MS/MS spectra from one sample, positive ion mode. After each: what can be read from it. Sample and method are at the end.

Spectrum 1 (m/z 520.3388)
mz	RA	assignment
60.081	2
86.097	7	C5H12N+
104.107	77	C5H14NO+
184.073	100	C5H15NO4P+
258.109	2
502.328	10	C26H49NO6P+ (loss of H2O)
520.339	31	C26H51NO7P+ precursor
Identity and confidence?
lysophosphatidylcholine; LPC 18:2; C26H50NO7P; [M+H]+. Eluted at 474 s.

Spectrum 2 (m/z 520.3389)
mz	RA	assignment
86.097	7	C5H12N+
104.107	76	C5H14NO+
184.073	100	C5H15NO4P+
258.109	2
502.328	10	C26H49NO6P+ (loss of H2O)
520.339	30	C26H51NO7P+ precursor
Annotation?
Lipid: LPC 18:2 (C26H50NO7P, [M+H]+). Eluted at 475 s.

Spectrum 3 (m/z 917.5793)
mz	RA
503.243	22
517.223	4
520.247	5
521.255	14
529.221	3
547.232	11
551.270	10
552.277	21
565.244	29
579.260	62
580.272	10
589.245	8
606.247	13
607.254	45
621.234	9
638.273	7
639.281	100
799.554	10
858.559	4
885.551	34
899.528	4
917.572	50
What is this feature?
Not annotated. Eluted at 478 s.

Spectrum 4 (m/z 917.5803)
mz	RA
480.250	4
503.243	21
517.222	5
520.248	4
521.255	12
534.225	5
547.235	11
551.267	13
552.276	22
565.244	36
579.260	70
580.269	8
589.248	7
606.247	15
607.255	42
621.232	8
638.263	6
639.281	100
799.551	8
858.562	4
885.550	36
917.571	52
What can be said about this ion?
No annotation. Eluted at 479 s.

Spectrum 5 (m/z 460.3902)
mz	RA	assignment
164.083	8
165.091	13	C10H13O2+
176.083	5
177.091	3
189.091	3
203.106	17	C13H15O2+
204.114	10	C11H14N3O+
205.122	5	C13H17O2+
217.122	10	C14H17O2+
428.364	100	C27H46N3O+ (loss of CH4O)
Best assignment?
C28H50N3O2+ fits the precursor and fragments; [M+H]+ of C28H49N3O2. Structure not assigned. Eluted at 480 s.

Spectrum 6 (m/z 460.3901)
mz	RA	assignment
164.083	8
165.091	13	C10H13O2+
176.083	6
177.091	3
189.091	3
203.106	17	C13H15O2+
204.114	10	C11H14N3O+
205.122	5	C13H17O2+
217.122	10	C14H17O2+
428.364	100	C27H46N3O+ (loss of CH4O)
Annotation?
Ion C28H50N3O2+; neutral C28H49N3O2, RDBE 6; structure open. Eluted at 481 s.

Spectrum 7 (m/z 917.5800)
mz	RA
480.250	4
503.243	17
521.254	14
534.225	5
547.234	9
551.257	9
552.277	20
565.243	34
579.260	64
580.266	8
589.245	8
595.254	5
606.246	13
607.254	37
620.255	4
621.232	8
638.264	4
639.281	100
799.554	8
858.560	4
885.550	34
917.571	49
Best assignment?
Unknown. Eluted at 482 s.

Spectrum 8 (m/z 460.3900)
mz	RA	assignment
164.083	7
165.091	13	C10H13O2+
176.083	5
177.091	3
189.091	3
203.106	17	C13H15O2+
204.114	10	C11H14N3O+
205.122	6	C13H17O2+
217.122	10	C14H17O2+
428.364	100	C27H46N3O+ (loss of CH4O)
Identity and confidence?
Formula C28H49N3O2 ([M+H]+), rings plus double bonds: 6. No structure assigned. Eluted at 482 s.

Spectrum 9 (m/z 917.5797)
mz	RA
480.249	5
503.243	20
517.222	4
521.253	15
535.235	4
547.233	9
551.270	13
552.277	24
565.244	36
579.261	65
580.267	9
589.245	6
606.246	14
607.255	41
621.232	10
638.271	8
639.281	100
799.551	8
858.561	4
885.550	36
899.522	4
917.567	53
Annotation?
No annotation. Eluted at 484 s.

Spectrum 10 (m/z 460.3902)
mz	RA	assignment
164.083	8
165.091	14	C10H13O2+
176.083	6
177.091	3
189.091	4
203.106	19	C13H15O2+
204.114	9	C11H14N3O+
205.122	6	C13H17O2+
217.122	9	C14H17O2+
428.364	100	C27H46N3O+ (loss of CH4O)
Which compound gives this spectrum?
Formula only (level 4): C28H49N3O2, [M+H]+. Eluted at 486 s.

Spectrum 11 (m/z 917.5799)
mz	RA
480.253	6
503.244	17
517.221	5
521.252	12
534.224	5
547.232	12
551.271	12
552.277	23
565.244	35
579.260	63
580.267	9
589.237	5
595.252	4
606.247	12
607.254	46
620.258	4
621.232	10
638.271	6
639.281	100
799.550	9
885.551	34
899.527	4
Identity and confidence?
Unassigned. Eluted at 491 s.

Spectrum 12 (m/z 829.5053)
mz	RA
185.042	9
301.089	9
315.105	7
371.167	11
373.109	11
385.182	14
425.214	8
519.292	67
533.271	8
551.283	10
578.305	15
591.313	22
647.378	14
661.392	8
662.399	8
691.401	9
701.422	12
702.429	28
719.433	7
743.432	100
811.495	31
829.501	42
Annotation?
No annotation. Eluted at 503 s.

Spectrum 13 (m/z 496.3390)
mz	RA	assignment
86.097	6	C5H12N+
104.107	82	C5H14NO+
184.073	100	C5H15NO4P+
258.109	2
313.273	3
478.329	11	C24H49NO6P+ (loss of H2O)
496.339	34	C24H51NO7P+ precursor
Annotation?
LPC 16:0, C24H50NO7P, [M+H]+; lysophosphatidylcholine by its class-specific fragments. Eluted at 504 s.

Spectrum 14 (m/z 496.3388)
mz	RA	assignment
86.097	6	C5H12N+
104.107	81	C5H14NO+
184.073	100	C5H15NO4P+
258.109	2
313.273	3
478.329	11	C24H49NO6P+ (loss of H2O)
496.339	34	C24H51NO7P+ precursor
Identity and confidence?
Level 3: LPC 16:0 | C24H50NO7P | [M+H]+. Eluted at 506 s.

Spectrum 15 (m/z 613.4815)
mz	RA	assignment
67.055	9	C5H7+
81.070	16	C6H9+
93.070	6	C7H9+
95.086	17	C7H11+
107.086	7	C8H11+
109.101	15	C8H13+
121.101	11	C9H13+
123.117	9	C9H15+
133.101	8	C10H13+
135.117	10	C10H15+
147.117	9	C11H15+
149.132	8	C11H17+
159.117	8	C12H15+
161.132	8	C12H17+
259.205	12	C18H27O+
261.221	14	C18H29O+
333.242	9	C21H33O3+
335.257	23	C21H35O3+
337.273	15	C21H37O3+
521.434	6	C36H57O2+ (loss of C3H8O3)
595.471	13	C39H63O4+ (loss of H2O)
613.483	100	C39H65O5+ precursor
Annotation?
Ion C39H65O5+, likely [M+H]+ of C39H64O5; structure open. Likely class: Glycerolipids. Eluted at 506 s.

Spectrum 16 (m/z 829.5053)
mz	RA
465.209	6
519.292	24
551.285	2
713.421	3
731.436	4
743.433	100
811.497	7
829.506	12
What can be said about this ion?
No annotation. Eluted at 507 s.

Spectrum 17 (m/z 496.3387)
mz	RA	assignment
86.097	7	C5H12N+
104.107	83	C5H14NO+
184.073	100	C5H15NO4P+
313.273	3
478.329	12	C24H49NO6P+ (loss of H2O)
496.339	34	C24H51NO7P+ precursor
Best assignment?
Fragments are those of a lysophosphatidylcholine. Mass fits LPC 16:0, C24H50NO7P, as [M+H]+. Eluted at 507 s.

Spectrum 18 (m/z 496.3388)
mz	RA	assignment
86.097	6	C5H12N+
104.107	82	C5H14NO+
184.073	100	C5H15NO4P+
313.273	3
478.329	11	C24H49NO6P+ (loss of H2O)
496.339	34	C24H51NO7P+ precursor
Best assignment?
Lipid: LPC 16:0 (C24H50NO7P, [M+H]+). Eluted at 508 s.

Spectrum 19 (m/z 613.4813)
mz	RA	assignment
67.055	10	C5H7+
81.070	15	C6H9+
95.086	18	C7H11+
107.086	7	C8H11+
109.101	14	C8H13+
119.085	7	C9H11+
121.101	11	C9H13+
123.117	12	C9H15+
133.101	9	C10H13+
135.117	10	C10H15+
147.117	9	C11H15+
149.132	8	C11H17+
159.116	8	C12H15+
161.132	10	C12H17+
259.205	12	C18H27O+
261.221	17	C18H29O+
333.242	9	C21H33O3+
335.258	26	C21H35O3+
337.273	16	C21H37O3+
521.433	8	C36H57O2+ (loss of C3H8O3)
595.472	13	C39H63O4+ (loss of H2O)
613.482	100	C39H65O5+ precursor
What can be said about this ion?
Ion C39H65O5+, likely [M+H]+ of C39H64O5; structure open. Eluted at 508 s.

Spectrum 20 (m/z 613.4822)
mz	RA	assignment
67.055	10	C5H7+
81.070	16	C6H9+
93.070	7	C7H9+
95.086	15	C7H11+
107.086	7	C8H11+
109.101	13	C8H13+
121.101	8	C9H13+
123.117	11	C9H15+
133.101	10	C10H13+
135.117	10	C10H15+
147.116	11	C11H15+
159.116	8	C12H15+
161.132	8	C12H17+
173.133	7	C13H17+
259.206	11	C18H27O+
261.220	18	C18H29O+
333.242	9	C21H33O3+
335.258	24	C21H35O3+
337.274	15	C21H37O3+
521.433	9	C36H57O2+ (loss of C3H8O3)
595.469	14
613.482	100	C39H65O5+ precursor
Which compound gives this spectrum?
Ion C39H65O5+, likely [M+H]+ of C39H64O5; structure open. Likely class: Glycerolipids. Eluted at 509 s.

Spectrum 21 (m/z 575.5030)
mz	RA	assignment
55.055	5	C4H7+
57.071	20	C4H9+
67.055	17	C5H7+
69.070	15	C5H9+
71.086	21	C5H11+
81.070	33	C6H9+
83.086	20	C6H11+
85.102	14	C6H13+
93.070	5	C7H9+
95.086	38	C7H11+
97.102	15	C7H13+
107.086	6	C8H11+
109.101	20	C8H13+
111.117	5	C8H15+
121.101	8	C9H13+
123.117	15	C9H15+
135.117	6	C10H15+
137.132	7	C10H17+
149.132	4	C11H17+
239.237	9	C16H31O+
263.236	8	C18H31O+
575.502	100	C37H67O4+ precursor
Which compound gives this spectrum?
The ion is C37H67O4+. Likely class: Glycerolipids. Eluted at 510 s.

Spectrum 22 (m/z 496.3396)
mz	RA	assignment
86.097	5	C5H12N+
104.107	85	C5H14NO+
184.073	100	C5H15NO4P+
258.109	2
313.274	2
333.150	11
478.328	17	C24H49NO6P+ (loss of H2O)
496.339	71	C24H51NO7P+ precursor
Best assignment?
[M+H]+ of LPC 16:0, C24H50NO7P (rule-based lipid annotation). Eluted at 510 s.

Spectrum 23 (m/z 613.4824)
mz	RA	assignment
67.055	7	C5H7+
81.070	14	C6H9+
93.070	6	C7H9+
95.086	16	C7H11+
107.086	6	C8H11+
109.101	12	C8H13+
121.101	13	C9H13+
123.117	11	C9H15+
133.101	6	C10H13+
135.117	8	C10H15+
147.116	10	C11H15+
159.117	6	C12H15+
161.132	7	C12H17+
173.132	9	C13H17+
259.205	9	C18H27O+
261.221	15	C18H29O+
333.243	8	C21H33O3+
335.257	25	C21H35O3+
337.274	15	C21H37O3+
521.434	8	C36H57O2+ (loss of C3H8O3)
595.474	17	C39H63O4+ (loss of H2O)
613.482	100	C39H65O5+ precursor
What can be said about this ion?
Ion C39H65O5+, likely [M+H]+ of C39H64O5; structure open. Likely class: Glycerolipids. Eluted at 510 s.

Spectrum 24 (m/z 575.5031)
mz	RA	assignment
55.055	6	C4H7+
57.071	22	C4H9+
67.055	19	C5H7+
69.070	14	C5H9+
71.086	20	C5H11+
81.070	33	C6H9+
83.086	21	C6H11+
85.102	12	C6H13+
93.070	7	C7H9+
95.086	34	C7H11+
97.102	14	C7H13+
107.086	5	C8H11+
109.101	21	C8H13+
111.117	6	C8H15+
121.101	6	C9H13+
123.117	14	C9H15+
133.101	4	C10H13+
135.117	5	C10H15+
137.132	7	C10H17+
239.237	11	C16H31O+
263.237	8	C18H31O+
575.502	100	C37H67O4+ precursor
What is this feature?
The ion is C37H67O4+. Likely class: Glycerolipids. Eluted at 511 s.

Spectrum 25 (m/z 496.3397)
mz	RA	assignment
86.097	6	C5H12N+
104.107	87	C5H14NO+
184.073	100	C5H15NO4P+
258.109	2
313.272	3
333.150	11
334.108	2
334.156	3
478.329	19	C24H49NO6P+ (loss of H2O)
496.339	80	C24H51NO7P+ precursor
Which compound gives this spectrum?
lysophosphatidylcholine; LPC 16:0; C24H50NO7P; [M+H]+. Eluted at 511 s.

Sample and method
Organism: Acer saccharum
Instrument: Orbitrap Fusion
Setting: botanical garden, adult live plants
Material: leaf
Title: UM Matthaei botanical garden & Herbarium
Keywords: Plant peptides
Accession: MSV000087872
